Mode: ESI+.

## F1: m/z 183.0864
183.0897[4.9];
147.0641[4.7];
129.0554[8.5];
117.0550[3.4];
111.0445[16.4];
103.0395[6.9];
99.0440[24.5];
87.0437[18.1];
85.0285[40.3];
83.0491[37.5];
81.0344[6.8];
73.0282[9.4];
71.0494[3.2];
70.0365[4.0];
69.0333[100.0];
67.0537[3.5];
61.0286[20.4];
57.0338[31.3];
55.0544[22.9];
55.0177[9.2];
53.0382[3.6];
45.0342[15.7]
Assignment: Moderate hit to Mannitol, OCC(O)C(O)C(O)C(O)CO; C6H14O6 as [M+H]+. The formula is firmer than the structure. Belongs to Organic oxygen compounds > Organooxygen compounds. Retention time: 46 s.

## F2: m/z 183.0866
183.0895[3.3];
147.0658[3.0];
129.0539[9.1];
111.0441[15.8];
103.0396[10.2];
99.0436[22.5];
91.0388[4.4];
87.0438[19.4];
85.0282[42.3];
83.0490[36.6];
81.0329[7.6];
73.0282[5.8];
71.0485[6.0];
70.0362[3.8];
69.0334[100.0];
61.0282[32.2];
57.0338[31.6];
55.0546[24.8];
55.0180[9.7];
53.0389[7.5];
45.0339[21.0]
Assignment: Tentative: Mannitol (C6H14O6, [M+H]+), OCC(O)C(O)C(O)C(O)CO, or a close isomer. Compound class: Organic oxygen compounds / Organooxygen compounds. Retention time: 47 s.

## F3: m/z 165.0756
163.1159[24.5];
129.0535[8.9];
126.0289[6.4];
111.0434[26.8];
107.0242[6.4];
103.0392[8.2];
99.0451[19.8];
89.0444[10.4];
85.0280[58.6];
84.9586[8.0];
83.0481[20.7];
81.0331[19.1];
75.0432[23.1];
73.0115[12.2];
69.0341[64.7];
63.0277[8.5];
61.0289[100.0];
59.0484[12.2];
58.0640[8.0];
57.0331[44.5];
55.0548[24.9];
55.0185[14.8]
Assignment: C6H13O5+; most likely C6H12O5 as [M+H]+. No structure assigned. Retention time: 48 s.

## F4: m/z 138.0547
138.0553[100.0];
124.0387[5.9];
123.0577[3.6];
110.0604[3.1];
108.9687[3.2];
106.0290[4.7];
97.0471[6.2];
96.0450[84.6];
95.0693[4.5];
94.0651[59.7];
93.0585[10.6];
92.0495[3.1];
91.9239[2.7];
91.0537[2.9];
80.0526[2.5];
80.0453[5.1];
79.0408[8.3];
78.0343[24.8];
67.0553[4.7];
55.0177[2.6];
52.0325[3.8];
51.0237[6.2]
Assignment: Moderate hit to Homarine, C[n+]1ccccc1C(=O)[O-]; C7H7NO2 as [M+H]+. The formula is firmer than the structure. (Pyridines and derivatives). Retention time: 49 s.

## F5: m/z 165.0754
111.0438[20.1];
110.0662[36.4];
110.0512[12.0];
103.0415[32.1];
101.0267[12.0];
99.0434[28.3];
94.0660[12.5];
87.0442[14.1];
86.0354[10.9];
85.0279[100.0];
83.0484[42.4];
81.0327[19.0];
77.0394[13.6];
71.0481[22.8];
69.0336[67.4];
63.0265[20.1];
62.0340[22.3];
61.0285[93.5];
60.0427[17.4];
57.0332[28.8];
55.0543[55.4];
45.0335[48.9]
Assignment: Ion formula C6H13O5+; adduct and structure open. Retention time: 49 s.
Candidates for C6H12O5 [M+H]+, with the chance of each: Desoxy-inosit, OC1CC(O)C(O)C(O)C1O (8%) | 5-(hydroxymethyl)oxane-2,3,4-triol, OCC1COC(O)C(O)C1O (7%) | Rhamnofuranose, CC(O)C1OC(O)C(O)C1O (6%) | COC1OCC(O)C(O)C1O (6%) | something else (73%)

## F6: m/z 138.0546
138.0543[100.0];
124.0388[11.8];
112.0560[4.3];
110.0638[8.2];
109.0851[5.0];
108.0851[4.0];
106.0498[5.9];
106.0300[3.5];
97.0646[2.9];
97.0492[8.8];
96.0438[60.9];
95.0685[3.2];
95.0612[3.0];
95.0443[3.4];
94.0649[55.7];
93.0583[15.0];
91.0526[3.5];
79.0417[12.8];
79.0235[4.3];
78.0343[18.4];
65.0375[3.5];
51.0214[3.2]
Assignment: Ion formula C7H8NO2+; adduct and structure open. Class: Pyridines and derivatives. Retention time: 50 s.

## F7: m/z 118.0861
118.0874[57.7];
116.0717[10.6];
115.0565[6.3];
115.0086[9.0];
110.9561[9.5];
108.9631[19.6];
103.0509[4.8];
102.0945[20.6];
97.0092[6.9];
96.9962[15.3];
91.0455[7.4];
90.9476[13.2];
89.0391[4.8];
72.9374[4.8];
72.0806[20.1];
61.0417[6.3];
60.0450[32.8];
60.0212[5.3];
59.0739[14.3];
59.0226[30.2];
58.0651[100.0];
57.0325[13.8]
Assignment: Ion formula C5H12NO2+; adduct and structure open. Retention time: 64 s.

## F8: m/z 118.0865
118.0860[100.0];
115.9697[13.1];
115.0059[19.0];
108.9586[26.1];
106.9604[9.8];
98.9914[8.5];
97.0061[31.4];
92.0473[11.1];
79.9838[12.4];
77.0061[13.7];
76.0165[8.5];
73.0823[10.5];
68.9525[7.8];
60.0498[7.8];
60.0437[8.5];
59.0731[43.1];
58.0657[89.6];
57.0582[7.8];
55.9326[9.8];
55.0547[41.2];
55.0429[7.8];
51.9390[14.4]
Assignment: Ion formula C5H12NO2+; adduct and structure open. Retention time: 233 s.

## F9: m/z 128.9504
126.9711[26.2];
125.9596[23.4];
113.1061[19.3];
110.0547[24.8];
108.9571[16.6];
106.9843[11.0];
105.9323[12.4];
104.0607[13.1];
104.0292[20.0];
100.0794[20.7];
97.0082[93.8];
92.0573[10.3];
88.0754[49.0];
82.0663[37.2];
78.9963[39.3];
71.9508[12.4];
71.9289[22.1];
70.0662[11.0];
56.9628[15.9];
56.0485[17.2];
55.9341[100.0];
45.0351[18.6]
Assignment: No annotation. Retention time: 268 s.

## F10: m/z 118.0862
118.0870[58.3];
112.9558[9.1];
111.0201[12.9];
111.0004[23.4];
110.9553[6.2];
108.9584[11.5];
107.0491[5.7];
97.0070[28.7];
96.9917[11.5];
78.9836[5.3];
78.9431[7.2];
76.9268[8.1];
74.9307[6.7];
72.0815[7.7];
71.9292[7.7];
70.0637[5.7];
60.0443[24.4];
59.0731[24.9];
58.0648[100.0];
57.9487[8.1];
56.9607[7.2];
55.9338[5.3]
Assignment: Ion formula C5H12NO2+; adduct and structure open. Retention time: 283 s.

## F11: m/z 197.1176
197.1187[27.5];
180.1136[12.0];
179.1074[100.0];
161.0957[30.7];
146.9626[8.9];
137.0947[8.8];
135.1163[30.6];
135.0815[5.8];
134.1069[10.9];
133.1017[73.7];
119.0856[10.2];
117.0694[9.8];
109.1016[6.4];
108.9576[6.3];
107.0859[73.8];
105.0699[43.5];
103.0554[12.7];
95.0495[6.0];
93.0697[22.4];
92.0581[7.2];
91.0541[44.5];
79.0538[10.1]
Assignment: [M+H]+ of Loliolide (C11H16O3); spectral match. CC1(C)CC(O)CC2(C)OC(=O)C=C12. Retention time: 375 s.

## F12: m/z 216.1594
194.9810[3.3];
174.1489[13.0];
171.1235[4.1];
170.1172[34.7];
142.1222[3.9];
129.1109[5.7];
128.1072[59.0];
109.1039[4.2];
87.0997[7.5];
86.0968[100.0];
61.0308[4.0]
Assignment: [M+H]+ of C11H21NO3: Ethyl 3-(N-butylacetamido)propionate, CCCCN(CCC(=O)OCC)C(C)=O. Retention time: 456 s.
Candidates for C11H21NO3 [M+H]+, with the chance of each: Ethyl 3-(N-butylacetamido)propionate, CCCCN(CCC(=O)OCC)C(C)=O (91%) | something else (9%)

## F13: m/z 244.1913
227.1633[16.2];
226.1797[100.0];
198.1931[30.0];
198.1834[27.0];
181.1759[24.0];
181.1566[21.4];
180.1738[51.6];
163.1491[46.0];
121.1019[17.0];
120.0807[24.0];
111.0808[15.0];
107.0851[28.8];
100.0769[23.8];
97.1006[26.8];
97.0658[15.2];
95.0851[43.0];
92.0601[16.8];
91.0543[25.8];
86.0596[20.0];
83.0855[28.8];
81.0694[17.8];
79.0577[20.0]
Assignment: C13H26NO3+; most likely C13H25NO3 as [M+H]+. No structure assigned. Retention time: 465 s.
Candidates for C13H25NO3 [M+H]+, with the chance of each: N-Undecanoylglycine, CCCCCCCCCCC(=O)NCC(=O)O (14%) | something else (86%)

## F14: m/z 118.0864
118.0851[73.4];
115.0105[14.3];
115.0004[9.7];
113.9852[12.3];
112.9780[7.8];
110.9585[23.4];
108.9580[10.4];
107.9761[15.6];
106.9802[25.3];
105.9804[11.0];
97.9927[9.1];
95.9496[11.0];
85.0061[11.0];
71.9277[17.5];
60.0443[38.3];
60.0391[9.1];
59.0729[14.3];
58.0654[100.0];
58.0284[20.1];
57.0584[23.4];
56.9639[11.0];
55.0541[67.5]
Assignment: Ion formula C5H12NO2+; adduct and structure open. Retention time: 487 s.

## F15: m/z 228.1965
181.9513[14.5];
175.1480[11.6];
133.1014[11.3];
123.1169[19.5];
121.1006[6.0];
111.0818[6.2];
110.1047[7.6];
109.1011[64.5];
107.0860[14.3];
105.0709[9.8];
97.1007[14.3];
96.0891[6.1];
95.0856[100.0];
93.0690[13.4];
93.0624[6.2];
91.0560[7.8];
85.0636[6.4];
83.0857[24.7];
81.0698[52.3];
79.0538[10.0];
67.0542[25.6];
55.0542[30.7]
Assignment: Ion formula C13H26NO2+; adduct and structure open. Retention time: 490 s.

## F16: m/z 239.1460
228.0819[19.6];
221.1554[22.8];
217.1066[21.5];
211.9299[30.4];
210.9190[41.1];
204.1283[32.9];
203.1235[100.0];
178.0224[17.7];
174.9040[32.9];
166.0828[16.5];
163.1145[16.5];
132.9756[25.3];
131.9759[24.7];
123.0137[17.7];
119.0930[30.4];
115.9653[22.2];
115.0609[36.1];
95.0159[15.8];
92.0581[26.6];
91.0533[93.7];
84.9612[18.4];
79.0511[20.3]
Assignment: Unknown. Retention time: 491 s.

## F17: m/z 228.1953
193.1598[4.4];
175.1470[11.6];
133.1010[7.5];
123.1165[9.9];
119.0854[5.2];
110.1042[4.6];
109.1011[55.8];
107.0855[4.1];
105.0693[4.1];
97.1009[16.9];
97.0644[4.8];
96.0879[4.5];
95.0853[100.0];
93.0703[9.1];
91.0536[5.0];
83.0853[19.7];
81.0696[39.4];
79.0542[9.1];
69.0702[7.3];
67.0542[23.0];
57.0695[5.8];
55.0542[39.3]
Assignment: Ion formula C13H26NO2+; adduct and structure open. Class: Fatty Acyls. Retention time: 494 s.

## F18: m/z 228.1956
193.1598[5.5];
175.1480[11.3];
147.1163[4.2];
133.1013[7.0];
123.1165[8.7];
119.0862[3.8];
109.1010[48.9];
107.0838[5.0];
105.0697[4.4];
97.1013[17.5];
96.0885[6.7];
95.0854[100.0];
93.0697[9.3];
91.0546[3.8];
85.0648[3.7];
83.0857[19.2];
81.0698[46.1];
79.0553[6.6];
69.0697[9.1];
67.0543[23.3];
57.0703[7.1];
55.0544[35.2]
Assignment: Ion formula C13H26NO2+; adduct and structure open. Class: Fatty Acyls. Retention time: 495 s.

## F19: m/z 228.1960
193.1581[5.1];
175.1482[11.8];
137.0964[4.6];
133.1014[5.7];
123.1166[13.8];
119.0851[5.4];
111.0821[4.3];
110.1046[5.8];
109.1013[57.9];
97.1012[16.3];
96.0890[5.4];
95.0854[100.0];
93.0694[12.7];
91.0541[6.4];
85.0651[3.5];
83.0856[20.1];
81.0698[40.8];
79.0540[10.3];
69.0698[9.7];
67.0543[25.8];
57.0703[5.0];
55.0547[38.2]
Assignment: Ion formula C13H26NO2+; adduct and structure open. Class: Fatty Acyls. Retention time: 496 s.

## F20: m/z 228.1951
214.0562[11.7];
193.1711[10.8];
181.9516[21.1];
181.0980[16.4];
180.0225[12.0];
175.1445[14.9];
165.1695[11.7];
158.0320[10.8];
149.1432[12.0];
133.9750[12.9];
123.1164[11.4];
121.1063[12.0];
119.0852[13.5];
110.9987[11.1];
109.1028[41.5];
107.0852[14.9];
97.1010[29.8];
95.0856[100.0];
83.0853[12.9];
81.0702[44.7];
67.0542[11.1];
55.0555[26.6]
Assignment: Ion formula C13H26NO2+; adduct and structure open. Retention time: 507 s.

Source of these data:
Sample origin: Dictyotales
Mass spectrometer: UHPLC-ESI-MS qTof
Preparation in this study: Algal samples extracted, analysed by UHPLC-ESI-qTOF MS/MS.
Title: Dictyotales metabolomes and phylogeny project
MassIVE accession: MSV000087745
